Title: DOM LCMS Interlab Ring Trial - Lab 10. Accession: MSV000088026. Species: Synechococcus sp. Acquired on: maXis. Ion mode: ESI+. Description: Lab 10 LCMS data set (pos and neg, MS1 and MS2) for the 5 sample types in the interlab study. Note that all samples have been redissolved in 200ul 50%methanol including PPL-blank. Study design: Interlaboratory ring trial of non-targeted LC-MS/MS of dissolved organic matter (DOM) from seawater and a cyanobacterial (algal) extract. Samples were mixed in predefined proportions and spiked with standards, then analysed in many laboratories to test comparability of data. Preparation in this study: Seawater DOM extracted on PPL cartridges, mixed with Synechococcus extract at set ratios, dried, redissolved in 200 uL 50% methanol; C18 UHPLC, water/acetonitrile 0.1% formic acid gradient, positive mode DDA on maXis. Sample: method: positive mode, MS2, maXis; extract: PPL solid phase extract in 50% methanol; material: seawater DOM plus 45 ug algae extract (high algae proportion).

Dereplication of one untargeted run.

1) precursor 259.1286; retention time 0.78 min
**Mid-size peaks, 5 to 25%** 148.063	149.070 [C8H9N2O+ (C3H10O4 lost)]	153.066 [C7H9N2O2+ (C4H10O3 lost)]	157.072	163.086 [C9H11N2O+ (C2H8O4 lost)]	166.073 [C8H10N2O2+•]	167.081 [C8H11N2O2+ (C3H8O3 lost)]	168.065 [C8H10NO3+ (C3H9NO2 lost)]	185.090	212.078	244.105
**Big peaks, over 25%** 183.075 [C8H11N2O3+ (C3H8O2 lost)]	184.083 [C8H12N2O3+•]	213.086 [C9H13N2O4+ (C2H6O lost)]
Call: Likely formula C11H18N2O5 ([M+H]+, ion C11H19N2O5+).

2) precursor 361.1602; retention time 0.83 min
**Mid-size peaks, 5 to 25%** 184.084 [C8H12N2O3+•]	237.087	244.106	255.098	256.105 [C11H16N2O5+•]	268.105 [C12H16N2O5+•]	270.117	286.116 [C12H18N2O6+•]	287.124 [C12H19N2O6+ (C3H6O2 lost)]	316.125	328.125 [C14H20N2O7+•]	361.160 [precursor]
**Big peaks, over 25%** 269.113 [C12H17N2O5+ (C3H8O3 lost)]	296.101
Call: Likely formula C15H24N2O8 ([M+H]+, ion C15H25N2O8+).

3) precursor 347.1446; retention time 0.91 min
**Mid-size peaks, 5 to 25%** 184.083 [C8H12N2O3+•]	229.117 [C10H17N2O4+ (C4H6O4 lost)]	256.102	257.112 [C11H17N2O5+ (C3H6O3 lost)]	270.120 [C12H18N2O5+•]	301.103 [C12H17N2O7+ (C2H6O lost)]
**Big peaks, over 25%** 186.099	211.107 [C10H15N2O3+ (C4H8O5 lost)]	254.090 [C11H14N2O5+•]	255.097 [C11H15N2O5+ (C3H8O3 lost)]	269.111 [C12H17N2O5+ (C2H6O3 lost)]	282.085 [C12H14N2O6+•]	314.110 [C13H18N2O7+•]	347.145 [precursor]
Call: Likely formula C14H22N2O8 ([M+H]+, ion C14H23N2O8+).

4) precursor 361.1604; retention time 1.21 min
**Mid-size peaks, 5 to 25%** 184.083 [C8H12N2O3+•]	185.091 [C8H13N2O3+ (C7H12O5 lost)]	213.086 [C9H13N2O4+ (C6H12O4 lost)]	237.087	270.115	287.124 [C12H19N2O6+ (C3H6O2 lost)]	297.106 [C13H17N2O6+ (C2H8O2 lost)]	315.120	328.128	346.136 [C14H22N2O8+•]
**Big peaks, over 25%** 268.105 [C12H16N2O5+•]	269.113 [C12H17N2O5+ (C3H8O3 lost)]	296.100 [C13H16N2O6+•]	361.161 [precursor]
Call: Likely formula C15H24N2O8 ([M+H]+, ion C15H25N2O8+).

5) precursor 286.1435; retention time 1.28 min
**Mid-size peaks, 5 to 25%** 145.064 [C10H9O+ (C7H11NO2 lost)]	147.043 [C9H7O2+ (C8H13NO lost)]	153.069 [C12H9+ (C5H11NO3 lost)]	173.060 [C11H9O2+ (C6H11NO lost)]	183.080 [C13H11O+ (C4H9NO2 lost)]	199.075 [C13H11O2+ (C4H9NO lost)]	211.076 [C14H11O2+ (C3H9NO lost)]	227.068	229.087
**Big peaks, over 25%** 155.084 [C12H11+ (C5H9NO3 lost)]	165.069 [C13H9+ (C4H11NO3 lost)]	185.059 [C12H9O2+ (C5H11NO lost)]	201.090 [C13H13O2+ (C4H7NO lost)]	286.144 [precursor]
Call: Composition C17H20NO3+; not identified further.

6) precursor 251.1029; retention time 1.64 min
**Mid-size peaks, 5 to 25%** 146.096 [C10H12N+ (C2H3NO4 lost)]	147.065	147.090	162.092 [C10H12NO+ (C2H3NO3 lost)]	162.127	163.085 [C9H11N2O+ (C3H4O3 lost)]	164.107 [C10H14NO+ (C2HNO3 lost)]	175.086 [C10H11N2O+ (C2H4O3 lost)]	176.104	187.087 [C11H11N2O+ (CH2O2 + H2O lost)]	190.086 [C11H12NO2+ (CH3NO2 lost)]	190.121	192.102 [C11H14NO2+ (CHNO2 lost)]
**Big peaks, over 25%** 146.059 [C9H8NO+ (C3H7NO3 lost)]
Call: Ion formula probably C12H15N2O4+.

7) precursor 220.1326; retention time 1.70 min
**Small peaks, up to 5%** 146.061	148.101	151.063	154.049	162.093	176.142 [C12H18N+ (CO2 lost)]	190.086 [C11H12NO2+ (C2H6 lost)]	192.138 [C12H18NO+ (CO lost)]
**Mid-size peaks, 5 to 25%** 146.097 [C10H12N+ (C3H6O2 lost)]	149.079	177.078 [C10H11NO2+•]	178.085 [C10H12NO2+ (C3H6 lost)]
**Big peaks, over 25%** 148.075 [C9H10NO+ (C4H8O lost)]	220.133 [precursor]
Call: Likely formula C13H17NO2 ([M+H]+, ion C13H18NO2+).

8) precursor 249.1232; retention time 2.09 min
**Mid-size peaks, 5 to 25%** 145.075 [C9H9N2+ (C4H8O3 lost)]	146.061	158.059 [C10H8NO+ (C3H9NO2 lost)]	163.086 [C9H11N2O+ (C4H6O2 lost)]	174.078 [C10H10N2O+•]	189.099	201.102 [C12H13N2O+ (CH4O2 lost)]	215.081 [C12H11N2O2+ (CH6O lost)]	232.117
**Big peaks, over 25%** 187.085 [C11H11N2O+ (C2H6O2 lost)]	188.093 [C11H12N2O+•]	203.117 [C12H15N2O+ (CH2O2 lost)]	216.088 [C12H12N2O2+•]	231.113 [C13H15N2O2+ (H2O lost)]
Call: Likely formula C13H16N2O3 ([M+H]+, ion C13H17N2O3+).
Possible structures for C13H16N2O3 [M+H]+ (probability): Cc1c(CO)c2c(n1C)C(=O)C=C(N(C)C)C2=O, p=0.18 | other, p=0.82

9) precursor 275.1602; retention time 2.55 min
**Mid-size peaks, 5 to 25%** 152.109	156.065 [C7H10NO3+ (C5H13NO2 lost)]	169.090	179.070 [C10H11O3+ (C2H12N2O2 lost)]	183.101 [C10H15O3+ (C2H8N2O2 lost)]	186.129	197.128 [C10H17N2O2+ (C2H6O3 lost)]	198.088	199.116	212.126	230.037	258.131
**Big peaks, over 25%** 170.118 [C9H16NO2+ (C3H7NO3 lost)]	198.112 [C10H16NO3+ (C2H7NO2 lost)]
Call: Composition C12H23N2O5+; not identified further.

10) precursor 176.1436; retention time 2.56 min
**Small peaks, up to 5%** 145.076
**Mid-size peaks, 5 to 25%** 146.096 [C10H12N+ (C2H6 lost)]	148.109	176.144 [precursor]
**Big peaks, over 25%** 147.104 [C10H13N+•]
Call: Composition C12H18N+; not identified further.

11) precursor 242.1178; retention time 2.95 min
**Mid-size peaks, 5 to 25%** 166.156	168.079	180.080 [C13H10N+ (C2H6O2 lost)]	182.094	183.103 [C13H13N+•]	195.102	197.120	199.130	226.086 [C14H12NO2+ (CH4 lost)]
**Big peaks, over 25%** 181.088 [C13H11N+•]	196.112 [C14H14N+ (CH2O2 lost)]	198.127 [C14H16N+ (CO2 lost)]	224.106 [C15H14NO+ (H2O lost)]	242.117 [precursor]
Call: Likely formula C15H15NO2 ([M+H]+, ion C15H16NO2+).

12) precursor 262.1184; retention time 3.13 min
**Small peaks, up to 5%** 234.122 [C12H16N3O2+ (CO lost)]
**Mid-size peaks, 5 to 25%** 148.051 [C7H6N3O+ (C6H10O2 lost)]	150.037	173.106 [C11H13N2+ (C2H3NO3 lost)]	175.068	191.069 [C11H11O3+ (C2H5N3 lost)]	199.086 [C12H11N2O+ (CH5NO2 lost)]	203.064	217.097 [C12H13N2O2+ (CH3NO lost)]	220.071 [C10H10N3O3+ (C3H6 lost)]
**Big peaks, over 25%** 147.055 [C8H7N2O+ (C5H9NO2 lost)]	149.034 [C7H5N2O2+ (C6H11NO lost)]	174.066 [C9H8N3O+ (C4H8O2 lost)]	202.061 [C10H8N3O2+ (C3H8O lost)]
Call: Level 2: Imazapyr | C13H15N3O3 | [M+H]+ | CC(C)C1(C)N=C(c2ncccc2C(=O)O)NC1=O

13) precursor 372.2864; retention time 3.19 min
**Mid-size peaks, 5 to 25%** 173.095 [C12H13O+ (C7H25N3O3 lost)]	175.076 [C11H11O2+ (C8H27N3O2 lost)]	189.089	201.090 [C13H13O2+ (C6H25N3O2 lost)]	209.165	227.175 [C12H23N2O2+ (C7H15NO2 lost)]	233.079	234.120	243.179	355.257 [C19H35N2O4+ (NH3 lost)]	372.285 [precursor]
**Big peaks, over 25%** 146.117 [C7H16NO2+]	242.174 [C13H24NO3+ (C6H14N2O lost)]	259.201 [C13H27N2O3+ (C6H11NO lost)]
Call: Likely formula C19H37N3O4 ([M+H]+, ion C19H38N3O4+).

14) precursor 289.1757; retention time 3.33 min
**Small peaks, up to 5%** 147.119
**Mid-size peaks, 5 to 25%** 145.068	151.122 [C9H15N2+ (C4H10O5 lost)]	157.069	170.081 [C8H12NO3+ (C5H13NO2 lost)]	185.137	211.144 [C11H19N2O2+ (C2H6O3 lost)]	213.133
**Big peaks, over 25%** 146.117 [C7H16NO2+ (C6H9NO3 lost)]	152.106 [C9H14NO+ (C4H11NO4 lost)]	156.065 [C7H10NO3+ (C6H15NO2 lost)]	183.101 [C10H15O3+ (C3H10N2O2 lost)]	184.133 [C10H18NO2+ (C3H7NO3 lost)]	212.128 [C11H18NO3+ (C2H7NO2 lost)]
Call: Likely formula C13H24N2O5 ([M+H]+, ion C13H25N2O5+). Class: Carboxylic acids and derivatives.

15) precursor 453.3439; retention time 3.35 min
**Small peaks, up to 5%** 210.166	227.191
**Mid-size peaks, 5 to 25%** 226.191 [C12H24N3O+]	227.175 [C12H23N2O2+]	321.264 [C18H33N4O+ (C6H12O3 lost)]	323.251	339.275 [C18H35N4O2+ (C6H10O2 lost)]	340.258 [C18H34N3O3+ (C6H11NO lost)]	436.336
**Big peaks, over 25%** 209.164 [C12H21N2O+]	228.159 [C12H22NO3+]	322.248 [C18H32N3O2+ (C6H13NO2 lost)]	435.333 [C24H43N4O3+ (H2O lost)]	453.343 [precursor]
Call: Composition C24H45N4O4+; not identified further.

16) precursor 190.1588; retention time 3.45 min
**Small peaks, up to 5%** 161.117
**Mid-size peaks, 5 to 25%** 146.096 [C10H12N+ (C3H8 lost)]	148.109	160.112 [C11H14N+ (C2H6 lost)]
**Big peaks, over 25%** 147.104 [C10H13N+•]	190.159 [precursor]
Call: Likely formula C13H19N ([M+H]+, ion C13H20N+).
Possible structures for C13H19N [M+H]+ (probability): 2-butyl-5,6,7,8-tetrahydroquinoline, CCCCc1ccc2c(n1)CCCC2, p=0.11 | other, p=0.89

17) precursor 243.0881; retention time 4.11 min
**Mid-size peaks, 5 to 25%** 146.081	147.081	149.096	157.062	165.089	171.076	173.091	199.069
**Big peaks, over 25%** 145.075 [C9H9N2+ (C3H2N2O2 lost)]	151.074	170.071 [C10H8N3+ (C2H3NO2 lost)]	172.086 [C10H10N3+ (C2HNO2 lost)]	198.065 [C11H8N3O+ (CH3NO lost)]	216.076 [C11H10N3O2+ (HCN lost)]
Call: C12H10N4O2, [M+H]+: lumichrome or an isomer (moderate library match). Cc1cc2nc3nc(O)nc(O)c3nc2cc1C

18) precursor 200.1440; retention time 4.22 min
**Small peaks, up to 5%** 172.108	175.063
**Mid-size peaks, 5 to 25%** 157.088 [C11H11N+•]	200.143 [precursor]
**Big peaks, over 25%** 170.096 [C12H12N+ (C2H6 lost)]	171.103 [C12H13N+•]
Call: Likely formula C14H17N ([M+H]+, ion C14H18N+).

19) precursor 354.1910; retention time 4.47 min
**Big peaks, over 25%** 145.100 [C11H13+]	146.096 [C10H12N+]	157.101 [C12H13+ (C6H15NO6 lost)]	161.096 [C11H13O+ (C7H15NO5 lost)]	166.085 [C9H12NO2+ (C9H16O4 lost)]	173.095 [C12H13O+ (C6H15NO5 lost)]	174.127 [C12H16N+ (C6H12O6 lost)]	175.111 [C12H15O+ (C6H13NO5 lost)]	185.096 [C13H13O+ (C5H15NO5 lost)]	202.122 [C13H16NO+ (C5H12O5 lost)]	205.121 [C13H17O2+ (C5H11NO4 lost)]	234.148 [C14H20NO2+ (C4H8O4 lost)]	262.143 [C15H20NO3+ (C3H8O3 lost)]	294.170 [C16H24NO4+ (C2H4O2 lost)]
Call: Likely formula C18H27NO6 ([M+H]+, ion C18H28NO6+). Class: Carboxylic acids and derivatives.

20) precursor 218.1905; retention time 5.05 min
**Small peaks, up to 5%** 145.087	161.110
**Mid-size peaks, 5 to 25%** 148.107	160.112 [C11H14N+ (C4H10 lost)]	162.115	176.140	188.142 [C13H18N+ (C2H6 lost)]	190.154
**Big peaks, over 25%** 146.096 [C10H12N+ (C5H12 lost)]	147.103 [C10H13N+•]	174.127 [C12H16N+ (C3H8 lost)]	175.135 [C12H17N+•]	189.150 [C13H19N+•]	218.190 [precursor]
Call: Likely formula C15H23N ([M+H]+, ion C15H24N+).

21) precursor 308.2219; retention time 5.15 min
**Small peaks, up to 5%** 150.091	178.123	180.136	206.153	263.219	272.201
**Mid-size peaks, 5 to 25%** 179.130 [C11H17NO+•]	192.137 [C12H18NO+ (C6H12O2 lost)]	262.216 [C17H28NO+ (CH2O2 lost)]	291.215
**Big peaks, over 25%** 290.211 [C18H28NO2+ (H2O lost)]	308.221 [precursor]
Call: Likely formula C18H29NO3 ([M+H]+, ion C18H30NO3+).
Possible structures for C18H29NO3 [M+H]+ (probability): 1-hydroxy-12-(5-hydroxy-6-methylpyridin-2-yl)dodecan-6-one, Cc1nc(CCCCCCC(=O)CCCCCO)ccc1O, p=0.06 | 12-(4-hydroxyanilino)dodecanoic acid, O=C(O)CCCCCCCCCCCNc1ccc(O)cc1, p=0.04 | O=C(O)CC1(CN2CC3(CCCCC3)CC2=O)CCCCC1, p=0.03 | other, p=0.87

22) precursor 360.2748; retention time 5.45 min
**Mid-size peaks, 5 to 25%** 154.122 [C9H16NO+]	157.101 [C12H13+]	159.080 [C11H11O+]	159.119	173.116 [C9H17O3+ (C10H21NO2 lost)]	173.133	175.075 [C11H11O2+ (C8H27NO3 lost)]	189.092	219.101	225.092
**Big peaks, over 25%** 155.105 [C9H15O2+]	158.118 [C8H16NO2+]	172.133 [C9H18NO2+ (C10H20O3 lost)]	190.143 [C9H20NO3+ (C10H18O2 lost)]
Call: Likely formula C19H37NO5 ([M+H]+, ion C19H38NO5+).

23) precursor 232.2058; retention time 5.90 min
**Small peaks, up to 5%** 161.119	174.128 [C12H16N+ (C4H10 lost)]	203.163
**Mid-size peaks, 5 to 25%** 146.095 [C10H12N+ (C6H14 lost)]	148.107	160.112 [C11H14N+ (C5H12 lost)]	175.135	188.142 [C13H18N+ (C3H8 lost)]	190.156	202.159 [C14H20N+ (C2H6 lost)]
**Big peaks, over 25%** 147.103 [C10H13N+•]	189.151 [C13H19N+•]	232.206 [precursor]
Call: Likely formula C16H25N ([M+H]+, ion C16H26N+).

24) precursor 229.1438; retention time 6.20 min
**Small peaks, up to 5%** 146.072	153.057	153.070	167.072	172.953
**Mid-size peaks, 5 to 25%** 152.115	161.096 [C11H13O+ (CH8O3 lost)]	179.107
**Big peaks, over 25%** 151.111 [C10H15O+ (C2H6O3 lost)]
Call: Likely formula C12H20O4 ([M+H]+, ion C12H21O4+).

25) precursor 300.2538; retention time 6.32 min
**Mid-size peaks, 5 to 25%** 145.101 [C11H13+ (C6H21NO3 lost)]	147.079 [C10H11O+ (C7H23NO2 lost)]	147.115	149.059	149.094	155.124	159.116 [C12H15+ (C5H19NO3 lost)]	161.095 [C11H13O+ (C6H21NO2 lost)]	163.076	163.110	165.090 [C10H13O2+ (C7H21NO lost)]	191.106
**Big peaks, over 25%** 154.121 [C9H16NO+ (C8H18O2 lost)]	186.149 [C10H20NO2+ (C7H14O lost)]
Call: Composition C17H34NO3+; not identified further.

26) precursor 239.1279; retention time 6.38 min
**Mid-size peaks, 5 to 25%** 145.026	147.116 [C11H15+ (C2H4O4 lost)]	149.096 [C10H13O+ (C3H6O3 lost)]	178.086	179.108
**Big peaks, over 25%** 163.075 [C10H11O2+ (C3H8O2 lost)]
Call: Composition C13H19O4+; not identified further.

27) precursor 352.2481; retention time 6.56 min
**Small peaks, up to 5%** 145.100	157.101	161.096	162.090	171.117	173.095	178.121
**Mid-size peaks, 5 to 25%** 204.138 [C13H18NO+ (C7H16O3 lost)]	206.117 [C12H16NO2+ (C8H18O2 lost)]	260.200 [C17H26NO+ (C3H8O3 lost)]	289.199	321.226
**Big peaks, over 25%** 288.195 [C18H26NO2+ (C2H8O2 lost)]	320.222 [C19H30NO3+ (CH4O lost)]
Call: Likely formula C20H33NO4 ([M+H]+, ion C20H34NO4+).
Possible structures for C20H33NO4 [M+H]+ (probability): CCCCCCCCCC1C(C(=O)OC)=C(C)NC(C)=C1C(=O)OC (in silico), p=0.05 | C=C1CCCC2(C)CC3OC(=O)C(CN(C)CC(OC)OC)C3CC12, p=0.04 | CCCCCC(=O)C=CC1CCC(=O)N1CCCCCCC(=O)OC, p=0.03 | other, p=0.88

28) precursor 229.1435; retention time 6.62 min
**Small peaks, up to 5%** 149.096 [C10H13O+ (C2H8O3 lost)]	172.103	187.129	197.117 [C11H17O3+ (CH4O lost)]
**Mid-size peaks, 5 to 25%** 152.115	179.105 [C11H15O2+ (CH6O2 lost)]	205.141
**Big peaks, over 25%** 151.111 [C10H15O+ (C2H6O3 lost)]	161.096 [C11H13O+ (CH8O3 lost)]
Call: Likely formula C12H20O4 ([M+H]+, ion C12H21O4+).

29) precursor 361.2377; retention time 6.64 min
**Small peaks, up to 5%** 145.100
**Mid-size peaks, 5 to 25%** 163.111 [C11H15O+ (C11H18O3 lost)]	182.125
**Big peaks, over 25%** 181.122 [C11H17O2+ (C11H16O2 lost)]
Call: Composition C22H33O4+; not identified further.

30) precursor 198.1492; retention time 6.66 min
**Small peaks, up to 5%** 152.061	166.099	186.056
**Mid-size peaks, 5 to 25%** 146.103	148.087	151.074	153.127 [C10H17O+ (CH3NO lost)]	164.115	170.095	182.127
**Big peaks, over 25%** 145.101 [C11H13+ (2 H2O + NH3 lost)]	163.111 [C11H15O+ (H2O + NH3 lost)]	181.121 [C11H17O2+ (NH3 lost)]
Call: Composition C11H20NO2+; not identified further.
